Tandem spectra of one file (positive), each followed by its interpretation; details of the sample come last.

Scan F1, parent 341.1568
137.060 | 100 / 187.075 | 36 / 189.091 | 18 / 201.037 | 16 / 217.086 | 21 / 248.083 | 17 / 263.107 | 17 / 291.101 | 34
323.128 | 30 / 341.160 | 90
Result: Unassigned. CE 27.5.

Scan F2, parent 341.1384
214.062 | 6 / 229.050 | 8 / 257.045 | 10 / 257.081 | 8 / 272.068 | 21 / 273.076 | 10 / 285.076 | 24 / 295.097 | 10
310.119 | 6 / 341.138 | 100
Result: The ion is C20H21O5+. Confidence 1.00. CE 27.5.
Fragment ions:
214.062 C13H10O3+•
229.050 C13H9O4+
257.045 C14H9O5+ (loss of C6H12)
257.081 C15H13O4+ (loss of C5H8O)
272.068 C15H12O5+•
273.076 C15H13O5+ (loss of C5H8)
285.076 C16H13O5+ (loss of C4H8)
295.097 C18H15O4+ (loss of C2H6O)
341.138 C20H21O5+ precursor

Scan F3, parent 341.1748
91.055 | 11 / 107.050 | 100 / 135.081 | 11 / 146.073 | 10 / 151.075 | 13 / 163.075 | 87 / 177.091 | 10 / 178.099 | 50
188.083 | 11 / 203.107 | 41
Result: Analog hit: 4-[(1S,2S)-1-hydroxy-2-[2-methoxy-4-[(E)-prop-1-enyl]phenoxy]propyl]-2-methoxyphenol | CC=Cc1ccc(OC(C)C(O)c2ccc(O)c(OC)c2)c(OC)c1 | [M+H-H2O]+ | delta +14.0157 | +CH2. That gives C21H25O4+. Suggests one more CH2 (methylated form or homolog). The formula is firmer than the structure. CE 27.5.
Fragment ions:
91.055 C7H7+
107.050 C7H7O+
135.081 C9H11O+
146.073 C10H10O+•
151.075 C9H11O2+
163.075 C10H11O2+
177.091 C11H13O2+
178.099 C11H14O2+•
188.083 C12H12O2+•
203.107 C13H15O2+

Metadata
Organism listed for the study: Schisandra chinensis
Acquired on: Q Exactive
Study: Reference metabolome of Schisandra chinensis, several tissues, redundant spectra removed
